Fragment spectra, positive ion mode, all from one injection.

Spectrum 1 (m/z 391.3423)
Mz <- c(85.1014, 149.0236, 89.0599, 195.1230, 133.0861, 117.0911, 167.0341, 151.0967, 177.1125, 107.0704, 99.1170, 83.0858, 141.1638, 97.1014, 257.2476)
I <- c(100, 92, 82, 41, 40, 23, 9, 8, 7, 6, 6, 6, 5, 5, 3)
ion <- c("C6H13+", NA, NA, "C8H19O5+", NA, "C6H13O2+", NA, "C6H15O4+", NA, "C4H11O3+", "C7H15+", "C6H11+", "C10H21+", "C7H13+", NA)
Composition C22H47O5+; not identified further. Class: Organooxygen compounds. Estimated probability 1.00. RT = 678 s

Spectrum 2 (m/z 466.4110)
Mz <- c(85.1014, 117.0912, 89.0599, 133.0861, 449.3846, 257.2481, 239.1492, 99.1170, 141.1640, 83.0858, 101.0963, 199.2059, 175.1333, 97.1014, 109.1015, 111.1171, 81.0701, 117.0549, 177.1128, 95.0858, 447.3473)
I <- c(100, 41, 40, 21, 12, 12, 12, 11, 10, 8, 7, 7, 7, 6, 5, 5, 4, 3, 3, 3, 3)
ion <- c("C6H13+", "C6H13O2+", NA, NA, "C25H53O6+", NA, "C10H23O6+", "C7H15+", "C10H21+", "C6H11+", "C6H13O+", "C13H27O+", "C9H19O3+", "C7H13+", "C8H13+", "C8H15+", NA, NA, NA, NA, NA)
Likely formula C25H52O6 ([M+NH4]+, ion C25H56NO6+). Class: Organooxygen compounds. Estimated probability 0.97. RT = 689 s.
Possible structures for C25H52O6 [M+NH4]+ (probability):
- 19% CCCCCCCCCCOCC(C)OCC(C)OCC(C)OCC(C)OCC(C)O (in silico)
- 4% CCCCCCCCCCOC(C)COC(C)COC(C)COC(C)COC(C)CO
- 77% not listed

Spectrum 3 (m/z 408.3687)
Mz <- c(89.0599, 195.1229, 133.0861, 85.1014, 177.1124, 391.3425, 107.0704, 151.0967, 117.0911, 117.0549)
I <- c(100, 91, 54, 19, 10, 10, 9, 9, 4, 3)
ion <- c(NA, "C8H19O5+", NA, "C6H13+", NA, "C22H47O5+", "C4H11O3+", "C6H15O4+", "C6H13O2+", NA)
Likely formula C22H46O5 ([M+NH4]+, ion C22H50NO5+). Class: Organooxygen compounds. Estimated probability 0.96. RT = 675 s.
Possible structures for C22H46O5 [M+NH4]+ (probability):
- 56% 2-[2-[2-(2-tetradecoxyethoxy)ethoxy]ethoxy]ethanol, CCCCCCCCCCCCCCOCCOCCOCCOCCO
- 44% not listed

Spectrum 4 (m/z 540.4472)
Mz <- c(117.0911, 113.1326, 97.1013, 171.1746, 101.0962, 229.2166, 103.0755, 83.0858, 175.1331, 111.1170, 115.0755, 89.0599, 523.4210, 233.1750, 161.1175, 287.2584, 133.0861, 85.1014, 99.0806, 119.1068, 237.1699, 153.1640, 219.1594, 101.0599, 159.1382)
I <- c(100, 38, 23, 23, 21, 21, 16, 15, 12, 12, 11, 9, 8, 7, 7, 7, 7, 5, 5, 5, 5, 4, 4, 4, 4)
ion <- c("C6H13O2+", "C8H17+", "C7H13+", "C11H23O+", "C6H13O+", "C14H29O2+", "C5H11O2+", "C6H11+", "C9H19O3+", "C8H15+", "C6H11O2+", NA, "C28H59O8+", "C12H25O4+", "C8H17O3+", "C17H35O3+", NA, "C6H13+", "C6H11O+", "C6H15O2+", "C11H25O5+", "C11H21+", "C11H23O4+", "C5H9O2+", NA)
Likely formula C28H58O8 ([M+NH4]+, ion C28H62NO8+). Estimated probability 0.94. RT = 669 s

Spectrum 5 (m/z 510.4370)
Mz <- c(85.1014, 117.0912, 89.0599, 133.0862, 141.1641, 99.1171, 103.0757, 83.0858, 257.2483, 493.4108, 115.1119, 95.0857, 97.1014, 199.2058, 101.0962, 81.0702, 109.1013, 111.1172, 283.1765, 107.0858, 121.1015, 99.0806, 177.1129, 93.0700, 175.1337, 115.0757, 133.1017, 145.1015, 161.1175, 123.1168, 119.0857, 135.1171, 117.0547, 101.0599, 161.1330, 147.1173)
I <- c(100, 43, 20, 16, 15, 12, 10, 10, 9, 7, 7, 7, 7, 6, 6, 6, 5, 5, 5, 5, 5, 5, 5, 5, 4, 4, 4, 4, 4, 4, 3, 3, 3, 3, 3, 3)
ion <- c("C6H13+", "C6H13O2+", NA, NA, "C10H21+", "C7H15+", "C5H11O2+", "C6H11+", "C16H33O2+", "C27H57O7+", "C7H15O+", "C7H11+", "C7H13+", "C13H27O+", "C6H13O+", "C6H9+", "C8H13+", "C8H15+", "C12H27O7+", "C8H11+", "C9H13+", "C6H11O+", NA, "C7H9+", "C9H19O3+", "C6H11O2+", NA, NA, NA, NA, NA, NA, NA, NA, NA, NA)
Likely formula C27H56O7 ([M+NH4]+, ion C27H60NO7+). Class: Organooxygen compounds. Estimated probability 0.95. RT = 688 s.
Possible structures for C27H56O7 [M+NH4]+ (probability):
- 16% CCCCCCCCCCOCC(C)OCC(C)OCC(C)OCC(C)OCC(C)OCCO (in silico)
- 3% CCCCCCCCCCOCC(C)OCC(C)OCC(C)OCC(C)OCCOCCOC (in silico)
- 81% not listed

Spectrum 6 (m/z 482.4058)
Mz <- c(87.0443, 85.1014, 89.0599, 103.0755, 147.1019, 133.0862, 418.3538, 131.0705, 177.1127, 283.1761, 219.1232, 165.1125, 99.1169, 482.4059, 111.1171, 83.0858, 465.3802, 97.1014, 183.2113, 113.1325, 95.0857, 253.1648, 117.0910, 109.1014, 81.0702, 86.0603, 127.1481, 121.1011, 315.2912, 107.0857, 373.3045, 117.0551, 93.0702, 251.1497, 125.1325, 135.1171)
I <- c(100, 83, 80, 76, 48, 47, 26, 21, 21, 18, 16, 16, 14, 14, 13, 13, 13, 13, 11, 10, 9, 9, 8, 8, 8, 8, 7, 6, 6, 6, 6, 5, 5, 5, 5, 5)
ion <- c("C4H7O2+", "C6H13+", NA, "C5H11O2+", "C7H15O3+", NA, "C23H48NO5+", "C6H11O3+", NA, "C12H27O7+", "C10H19O5+", "C7H17O4+", "C7H15+", "C25H56NO7+ precursor", "C8H15+", "C6H11+", "C25H53O7+", "C7H13+", "C13H27+", "C8H17+", "C7H11+", "C11H25O6+", "C6H13O2+", "C8H13+", "C6H9+", NA, "C9H19+", "C9H13+", NA, "C8H11+", NA, "C5H9O3+", "C7H9+", "C11H23O6+", "C9H17+", "C10H15+")
Composition C25H56NO7+; not identified further. Class: Organooxygen compounds. Estimated probability 0.98. RT = 678 s

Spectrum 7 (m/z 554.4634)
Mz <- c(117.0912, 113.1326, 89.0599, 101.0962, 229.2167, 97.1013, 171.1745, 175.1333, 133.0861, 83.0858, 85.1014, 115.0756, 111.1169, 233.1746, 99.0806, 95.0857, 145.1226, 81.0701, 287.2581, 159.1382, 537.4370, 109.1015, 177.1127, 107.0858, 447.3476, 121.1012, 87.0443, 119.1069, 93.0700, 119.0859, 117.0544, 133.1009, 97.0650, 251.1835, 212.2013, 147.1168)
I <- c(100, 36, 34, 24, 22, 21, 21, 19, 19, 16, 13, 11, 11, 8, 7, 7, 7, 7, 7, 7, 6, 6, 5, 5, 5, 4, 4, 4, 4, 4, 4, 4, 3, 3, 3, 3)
ion <- c("C6H13O2+", "C8H17+", NA, "C6H13O+", "C14H29O2+", "C7H13+", "C11H23O+", "C9H19O3+", NA, "C6H11+", "C6H13+", "C6H11O2+", "C8H15+", "C12H25O4+", "C6H11O+", "C7H11+", "C8H17O2+", "C6H9+", "C17H35O3+", "C9H19O2+", "C29H61O8+", "C8H13+", NA, "C8H11+", NA, "C9H13+", "C4H7O2+", "C6H15O2+", "C7H9+", NA, NA, NA, NA, NA, NA, NA)
Likely formula C29H60O8 ([M+NH4]+, ion C29H64NO8+). Class: Organooxygen compounds. Estimated probability 0.97. RT = 680 s.
Possible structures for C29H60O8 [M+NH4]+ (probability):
- 14% CCCCCCCCOCC(C)OCC(C)OCC(C)OCC(C)OCC(C)OCC(C)OCC(C)O (in silico)
- 86% not listed

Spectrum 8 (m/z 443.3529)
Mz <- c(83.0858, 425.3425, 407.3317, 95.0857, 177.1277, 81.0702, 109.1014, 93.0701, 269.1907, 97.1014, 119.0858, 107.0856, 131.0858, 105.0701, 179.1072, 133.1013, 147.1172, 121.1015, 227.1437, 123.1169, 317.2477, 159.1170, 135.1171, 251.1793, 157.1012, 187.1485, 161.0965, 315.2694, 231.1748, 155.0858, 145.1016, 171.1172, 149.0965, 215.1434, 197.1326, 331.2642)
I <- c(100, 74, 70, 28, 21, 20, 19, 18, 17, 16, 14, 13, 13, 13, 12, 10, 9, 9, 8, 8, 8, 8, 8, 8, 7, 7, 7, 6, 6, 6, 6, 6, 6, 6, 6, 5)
ion <- c("C6H11+", "C29H45O2+", "C29H43O+", "C7H11+", "C12H17O+", "C6H9+", "C8H13+", "C7H9+", "C19H25O+", "C7H13+", "C9H11+", "C8H11+", "C10H11+", "C8H9+", "C11H15O2+", "C10H13+", "C11H15+", "C9H13+", "C16H19O+", "C9H15+", "C21H33O2+", "C12H15+", "C10H15+", NA, "C12H13+", "C14H19+", "C11H13O+", "C22H35O+", "C16H23O+", "C12H11+", "C11H13+", "C13H15+", "C10H13O+", "C15H19O+", "C15H17+", "C22H35O2+")
Composition C29H47O3+; not identified further. Class: Steroids and steroid derivatives. Possibly formed in the source. Estimated probability 0.99. RT = 689 s

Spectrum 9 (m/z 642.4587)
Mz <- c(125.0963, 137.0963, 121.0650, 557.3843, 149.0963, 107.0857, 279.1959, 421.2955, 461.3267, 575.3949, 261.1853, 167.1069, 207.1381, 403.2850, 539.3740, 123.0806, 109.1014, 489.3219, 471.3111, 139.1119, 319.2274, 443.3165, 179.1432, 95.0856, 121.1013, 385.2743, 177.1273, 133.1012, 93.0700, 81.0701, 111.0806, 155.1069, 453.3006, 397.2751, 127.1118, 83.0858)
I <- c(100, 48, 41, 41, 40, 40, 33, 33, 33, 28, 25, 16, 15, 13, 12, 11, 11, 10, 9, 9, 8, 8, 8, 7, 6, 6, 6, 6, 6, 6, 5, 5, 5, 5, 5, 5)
ion <- c("C8H13O+", "C9H13O+", "C8H9O+", "C34H53O6+", "C10H13O+", "C8H11+", "C17H27O3+", "C25H41O5+", NA, "C34H55O7+", "C17H25O2+", "C10H15O2+", "C13H19O2+", NA, "C34H51O5+", "C8H11O+", "C8H13+", NA, NA, "C9H15O+", "C20H31O3+", NA, "C12H19O+", "C7H11+", "C9H13+", NA, "C12H17O+", "C10H13+", "C7H9+", "C6H9+", "C7H11O+", "C9H15O2+", NA, NA, "C8H15O+", "C6H11+")
Likely formula C35H60O9 ([M+NH4]+, ion C35H64NO9+). Estimated probability 0.99. RT = 690 s

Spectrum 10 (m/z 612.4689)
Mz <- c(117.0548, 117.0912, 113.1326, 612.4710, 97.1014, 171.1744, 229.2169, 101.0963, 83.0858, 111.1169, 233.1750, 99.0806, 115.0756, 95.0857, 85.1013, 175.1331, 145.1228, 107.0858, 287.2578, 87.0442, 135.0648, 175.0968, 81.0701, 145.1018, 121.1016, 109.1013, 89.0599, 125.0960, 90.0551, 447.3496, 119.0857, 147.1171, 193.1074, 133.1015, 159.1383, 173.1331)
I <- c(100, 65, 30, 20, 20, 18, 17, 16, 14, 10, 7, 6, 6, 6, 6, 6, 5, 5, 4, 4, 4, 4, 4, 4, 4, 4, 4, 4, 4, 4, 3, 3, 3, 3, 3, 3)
ion <- c("C5H9O3+", "C6H13O2+", "C8H17+", "C31H66NO10+ precursor", "C7H13+", "C11H23O+", "C14H29O2+", "C6H13O+", "C6H11+", "C8H15+", "C12H25O4+", "C6H11O+", "C6H11O2+", "C7H11+", "C6H13+", "C9H19O3+", "C8H17O2+", "C8H11+", "C17H35O3+", "C4H7O2+", "C5H11O4+", NA, NA, NA, NA, NA, NA, NA, NA, NA, NA, NA, NA, NA, NA, NA)
Likely formula C31H62O10 ([M+NH4]+, ion C31H66NO10+). Estimated probability 0.92. RT = 682 s

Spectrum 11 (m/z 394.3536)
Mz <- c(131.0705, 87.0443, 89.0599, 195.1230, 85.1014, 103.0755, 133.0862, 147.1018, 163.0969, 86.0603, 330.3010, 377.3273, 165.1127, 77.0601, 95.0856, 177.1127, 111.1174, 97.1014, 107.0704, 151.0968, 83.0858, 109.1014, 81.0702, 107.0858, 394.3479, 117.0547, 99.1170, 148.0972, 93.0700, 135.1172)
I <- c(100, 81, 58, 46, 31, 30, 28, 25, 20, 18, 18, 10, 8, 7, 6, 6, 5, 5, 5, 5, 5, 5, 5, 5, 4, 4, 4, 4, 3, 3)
ion <- c("C6H11O3+", "C4H7O2+", NA, "C8H19O5+", "C6H13+", "C5H11O2+", NA, "C7H15O3+", "C7H15O4+", NA, "C19H40NO3+", "C21H45O5+", "C7H17O4+", "C3H9O2+", "C7H11+", NA, "C8H15+", "C7H13+", "C4H11O3+", "C6H15O4+", "C6H11+", "C8H13+", "C6H9+", "C8H11+", NA, NA, NA, NA, NA, NA)
Likely formula C21H44O5 ([M+NH4]+, ion C21H48NO5+). Estimated probability 0.93. RT = 689 s

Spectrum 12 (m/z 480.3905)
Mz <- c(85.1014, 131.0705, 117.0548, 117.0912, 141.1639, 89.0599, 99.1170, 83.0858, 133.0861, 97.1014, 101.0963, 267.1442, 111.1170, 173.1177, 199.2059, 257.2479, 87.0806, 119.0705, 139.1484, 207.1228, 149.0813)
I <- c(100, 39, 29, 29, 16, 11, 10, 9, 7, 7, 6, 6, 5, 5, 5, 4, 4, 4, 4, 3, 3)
ion <- c("C6H13+", "C6H11O3+", "C5H9O3+", "C6H13O2+", "C10H21+", NA, "C7H15+", "C6H11+", NA, "C7H13+", "C6H13O+", "C11H23O7+", "C8H15+", "C9H17O3+", "C13H27O+", "C16H33O2+", "C5H11O+", NA, NA, NA, NA)
Likely formula C25H50O7 ([M+NH4]+, ion C25H54NO7+). Estimated probability 0.93. RT = 690 s

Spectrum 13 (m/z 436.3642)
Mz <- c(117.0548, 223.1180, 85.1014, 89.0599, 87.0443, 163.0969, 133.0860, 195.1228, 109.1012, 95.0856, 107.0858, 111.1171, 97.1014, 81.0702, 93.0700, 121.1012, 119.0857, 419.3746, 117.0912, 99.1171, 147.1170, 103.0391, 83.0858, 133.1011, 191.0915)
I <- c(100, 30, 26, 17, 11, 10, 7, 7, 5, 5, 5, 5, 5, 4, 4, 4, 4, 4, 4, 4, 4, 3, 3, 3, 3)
ion <- c("C5H9O3+", "C9H19O6+", "C6H13+", NA, "C4H7O2+", "C7H15O4+", NA, "C8H19O5+", "C8H13+", "C7H11+", "C8H11+", "C8H15+", "C7H13+", "C6H9+", "C7H9+", NA, NA, NA, NA, NA, NA, NA, NA, NA, NA)
Likely formula C23H46O6 ([M+NH4]+, ion C23H50NO6+). Estimated probability 0.94. RT = 692 s.
Possible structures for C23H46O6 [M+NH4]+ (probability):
- 20% CCCCCCCCCCCCCCOCCOCCOCCOCC(=O)OC (in silico)
- 80% not listed

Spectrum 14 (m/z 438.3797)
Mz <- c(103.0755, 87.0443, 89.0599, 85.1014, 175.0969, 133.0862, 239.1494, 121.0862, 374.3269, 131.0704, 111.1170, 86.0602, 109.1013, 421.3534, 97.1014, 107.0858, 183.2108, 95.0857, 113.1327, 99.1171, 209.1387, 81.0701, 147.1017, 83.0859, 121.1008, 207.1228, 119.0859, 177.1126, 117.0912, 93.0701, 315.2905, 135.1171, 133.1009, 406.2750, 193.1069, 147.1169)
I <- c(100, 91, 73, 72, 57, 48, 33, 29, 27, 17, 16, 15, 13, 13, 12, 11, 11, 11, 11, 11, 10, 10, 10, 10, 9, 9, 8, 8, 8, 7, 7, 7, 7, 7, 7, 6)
ion <- c("C5H11O2+", "C4H7O2+", NA, "C6H13+", "C8H15O4+", NA, "C10H23O6+", "C5H13O3+", "C21H44NO4+", "C6H11O3+", "C8H15+", NA, "C8H13+", "C23H49O6+", "C7H13+", "C8H11+", "C13H27+", "C7H11+", "C8H17+", "C7H15+", "C9H21O5+", "C6H9+", "C7H15O3+", "C6H11+", "C9H13+", "C9H19O5+", "C9H11+", NA, "C6H13O2+", "C7H9+", NA, "C10H15+", "C10H13+", NA, "C8H17O5+", "C11H15+")
Composition C23H52NO6+; not identified further. Class: Organooxygen compounds. Estimated probability 0.97. RT = 681 s

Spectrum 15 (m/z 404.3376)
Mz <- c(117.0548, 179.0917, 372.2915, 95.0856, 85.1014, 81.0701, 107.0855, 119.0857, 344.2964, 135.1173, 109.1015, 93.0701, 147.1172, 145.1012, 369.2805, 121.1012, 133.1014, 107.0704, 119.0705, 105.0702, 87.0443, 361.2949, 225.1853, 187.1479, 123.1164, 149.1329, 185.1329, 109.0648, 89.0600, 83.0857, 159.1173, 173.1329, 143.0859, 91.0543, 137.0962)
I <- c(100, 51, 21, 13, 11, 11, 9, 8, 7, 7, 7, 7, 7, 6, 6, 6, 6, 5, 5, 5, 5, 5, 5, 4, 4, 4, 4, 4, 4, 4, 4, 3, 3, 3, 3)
ion <- c("C5H9O3+", "C7H15O5+", NA, "C7H11+", "C6H13+", "C6H9+", "C8H11+", "C9H11+", NA, "C10H15+", "C8H13+", "C7H9+", "C11H15+", "C11H13+", NA, "C9H13+", "C10H13+", "C4H11O3+", "C5H11O3+", "C8H9+", "C4H7O2+", "C20H41O5+", NA, "C14H19+", "C9H15+", NA, NA, NA, NA, NA, NA, NA, NA, NA, NA)
Composition C22H46NO5+; not identified further. Another ion of the same compound would help confirm this. Estimated probability 0.93. RT = 672 s

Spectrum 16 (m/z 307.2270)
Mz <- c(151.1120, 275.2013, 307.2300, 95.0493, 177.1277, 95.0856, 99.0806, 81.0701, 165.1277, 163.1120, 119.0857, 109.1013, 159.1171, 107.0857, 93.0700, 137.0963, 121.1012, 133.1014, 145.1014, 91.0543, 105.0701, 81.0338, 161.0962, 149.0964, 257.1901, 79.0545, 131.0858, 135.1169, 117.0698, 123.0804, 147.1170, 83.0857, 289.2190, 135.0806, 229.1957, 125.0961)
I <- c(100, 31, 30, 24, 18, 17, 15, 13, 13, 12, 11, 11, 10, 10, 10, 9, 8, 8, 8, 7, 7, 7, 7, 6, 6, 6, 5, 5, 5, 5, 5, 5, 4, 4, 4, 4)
ion <- c("C10H15O+", "C18H27O2+", "C19H31O3+ precursor", "C6H7O+", "C12H17O+", "C7H11+", "C6H11O+", "C6H9+", "C11H17O+", "C11H15O+", "C9H11+", "C8H13+", "C12H15+", "C8H11+", "C7H9+", "C9H13O+", "C9H13+", "C10H13+", "C11H13+", "C7H7+", "C8H9+", "C5H5O+", "C11H13O+", "C10H13O+", "C18H25O+", "C6H7+", "C10H11+", "C10H15+", "C9H9+", "C8H11O+", "C11H15+", "C6H11+", NA, "C9H11O+", "C17H25+", NA)
Composition C19H31O3+; not identified further. Estimated probability 0.99. RT = 670 s.
Possible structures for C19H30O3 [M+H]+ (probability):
- 8% methyl 9-(5-pentylfuran-2-yl)non-8-enoate, CCCCCc1ccc(C=CCCCCCCC(=O)OC)o1
- 4% CCC=CCC1C(=O)C=CC1CCCCCCCC(=O)OC
- 88% not listed

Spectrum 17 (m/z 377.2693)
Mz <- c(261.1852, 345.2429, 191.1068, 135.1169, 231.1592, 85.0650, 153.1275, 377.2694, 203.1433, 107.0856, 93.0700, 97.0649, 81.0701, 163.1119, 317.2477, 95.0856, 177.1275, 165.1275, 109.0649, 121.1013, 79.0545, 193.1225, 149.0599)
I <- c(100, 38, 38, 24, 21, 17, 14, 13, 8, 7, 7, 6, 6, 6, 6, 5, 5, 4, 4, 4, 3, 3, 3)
ion <- c("C17H25O2+", "C22H33O3+", "C12H15O2+", "C10H15+", "C12H23O4+", "C5H9O+", "C10H17O+", "C23H37O4+ precursor", "C14H19O+", "C8H11+", "C7H9+", "C6H9O+", "C6H9+", "C11H15O+", "C21H33O2+", "C7H11+", "C12H17O+", "C11H17O+", NA, NA, NA, NA, NA)
Composition C23H37O4+; not identified further. Estimated probability 0.99. RT = 677 s

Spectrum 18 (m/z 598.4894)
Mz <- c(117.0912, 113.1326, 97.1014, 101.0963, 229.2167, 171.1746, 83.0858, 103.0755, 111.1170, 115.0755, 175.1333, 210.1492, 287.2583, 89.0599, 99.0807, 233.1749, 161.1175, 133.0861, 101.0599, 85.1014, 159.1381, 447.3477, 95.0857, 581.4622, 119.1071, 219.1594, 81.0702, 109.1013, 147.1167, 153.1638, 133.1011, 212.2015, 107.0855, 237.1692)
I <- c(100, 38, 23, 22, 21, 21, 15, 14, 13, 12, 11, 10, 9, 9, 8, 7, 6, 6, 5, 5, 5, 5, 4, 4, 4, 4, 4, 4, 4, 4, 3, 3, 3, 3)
ion <- c("C6H13O2+", "C8H17+", "C7H13+", "C6H13O+", "C14H29O2+", "C11H23O+", "C6H11+", "C5H11O2+", "C8H15+", "C6H11O2+", "C9H19O3+", "C12H20NO2+", "C17H35O3+", NA, "C6H11O+", "C12H25O4+", "C8H17O3+", NA, "C5H9O2+", "C6H13+", "C9H19O2+", NA, "C7H11+", "C31H65O9+", "C6H15O2+", "C11H23O4+", NA, NA, NA, NA, NA, NA, NA, NA)
Likely formula C31H64O9 ([M+NH4]+, ion C31H68NO9+). Estimated probability 0.94. RT = 679 s

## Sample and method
Source given for the study: environmental samples
MS platform: Q Exactive
Preparation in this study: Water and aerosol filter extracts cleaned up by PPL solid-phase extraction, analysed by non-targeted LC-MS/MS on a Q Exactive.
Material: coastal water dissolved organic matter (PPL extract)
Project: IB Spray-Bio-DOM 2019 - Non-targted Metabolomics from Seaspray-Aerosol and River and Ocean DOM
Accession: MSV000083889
